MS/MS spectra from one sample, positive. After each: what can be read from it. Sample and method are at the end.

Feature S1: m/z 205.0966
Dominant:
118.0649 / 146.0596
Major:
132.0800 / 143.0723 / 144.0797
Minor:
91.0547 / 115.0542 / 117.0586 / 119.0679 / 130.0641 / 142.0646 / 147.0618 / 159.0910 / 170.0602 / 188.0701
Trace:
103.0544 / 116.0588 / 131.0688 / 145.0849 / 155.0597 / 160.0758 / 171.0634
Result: [M+H]+ of Tryptophan (C11H12N2O2); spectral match. c1[nH]c2ccccc2c1CC(N)C(=O)O. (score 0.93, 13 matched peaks). tR 1.0 min.
Assigned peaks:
  m/z 188.0701 C11H10NO2+
  m/z 170.0602 C11H8NO+
  m/z 159.0910 C10H11N2+ tryptophan immonium
  m/z 146.0596 C9H8NO+
  m/z 143.0723 C10H9N+•
  m/z 142.0646 C10H8N+
  m/z 132.0800 C9H10N+ (piece *Cc1c[nH]c2ccccc12)
  m/z 130.0641 C9H8N+ indolylmethyl (quinolinium)
  m/z 118.0649 C8H8N+ (piece *c1c[nH]c2ccccc12)
  m/z 115.0542 C9H7+
  m/z 91.0547 C7H7+

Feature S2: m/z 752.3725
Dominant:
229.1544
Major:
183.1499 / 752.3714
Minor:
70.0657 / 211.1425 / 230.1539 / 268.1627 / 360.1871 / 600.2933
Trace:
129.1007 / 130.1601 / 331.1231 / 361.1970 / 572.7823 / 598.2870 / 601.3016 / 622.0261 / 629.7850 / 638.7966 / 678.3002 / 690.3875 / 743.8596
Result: No confident match or formula. tR 3.7 min.

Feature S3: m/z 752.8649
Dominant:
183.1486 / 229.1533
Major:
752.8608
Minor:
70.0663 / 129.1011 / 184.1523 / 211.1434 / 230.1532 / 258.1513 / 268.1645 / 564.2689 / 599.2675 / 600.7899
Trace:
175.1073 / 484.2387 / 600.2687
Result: Unassigned. tR 3.8 min.

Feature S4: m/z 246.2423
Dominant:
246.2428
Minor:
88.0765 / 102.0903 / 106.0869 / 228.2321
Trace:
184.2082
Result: Ion formula C14H32NO2+; adduct and structure open. tR 5.1 min.
Assigned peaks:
  m/z 246.2428 C14H32NO2+ precursor
  m/z 228.2321 C14H30NO+

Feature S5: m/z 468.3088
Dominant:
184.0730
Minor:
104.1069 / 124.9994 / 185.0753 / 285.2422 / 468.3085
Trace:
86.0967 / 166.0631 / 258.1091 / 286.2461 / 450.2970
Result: LPC 14:0, C22H46NO7P, [M+H]+; lysophosphatidylcholine by its class-specific fragments. Branching and the place of the chain on the backbone are not determined. tR 6.4 min.
Assigned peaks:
  m/z 468.3085 C22H47NO7P+ precursor
  m/z 285.2422 C17H33O3+
  m/z 184.0730 C5H15NO4P+
  m/z 124.9994 C2H6O4P+
  m/z 104.1069 C5H14NO+

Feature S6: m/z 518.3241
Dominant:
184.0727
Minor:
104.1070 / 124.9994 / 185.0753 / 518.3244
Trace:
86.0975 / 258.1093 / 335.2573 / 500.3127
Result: Level 3: LPC 18:3 | C26H48NO7P | [M+H]+. The chain is known only by its carbons and double bonds. tR 6.5 min.
Assigned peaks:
  m/z 518.3244 C26H49NO7P+ precursor
  m/z 500.3127 C26H47NO6P+
  m/z 184.0727 C5H15NO4P+
  m/z 124.9994 C2H6O4P+
  m/z 104.1070 C5H14NO+

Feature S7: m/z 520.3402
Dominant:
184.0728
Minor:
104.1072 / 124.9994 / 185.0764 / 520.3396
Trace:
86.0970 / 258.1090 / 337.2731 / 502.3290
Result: Lipid: LPC 18:2 (C26H50NO7P, [M+H]+). tR 6.8 min.
Assigned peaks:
  m/z 520.3396 C26H51NO7P+ precursor
  m/z 184.0728 C5H15NO4P+
  m/z 124.9994 C2H6O4P+
  m/z 104.1072 C5H14NO+
  m/z 86.0970 C5H12N+

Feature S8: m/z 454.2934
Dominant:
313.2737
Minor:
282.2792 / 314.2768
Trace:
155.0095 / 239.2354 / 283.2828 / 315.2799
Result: Level 3: LPE 16:0 | C21H44NO7P | [M+H]+. Branching and the place of the chain on the backbone are not determined. tR 7.0 min.
Assigned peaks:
  m/z 313.2737 C19H37O3+
  m/z 282.2792 C18H36NO+
  m/z 155.0095 C3H8O5P+

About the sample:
Source given for the study: food metagenome
MS platform: maXis
Sample metadata: extract: ethanol-water (19:1); food category: food_source_complex; setting: solid material, frozen; method: C18 reverse phase UHPLC, ESI positive, Bruker maXis impact HD; material: Pie_pumpkin
Title: GFOP - Food - Beverage - Data set 1
MassIVE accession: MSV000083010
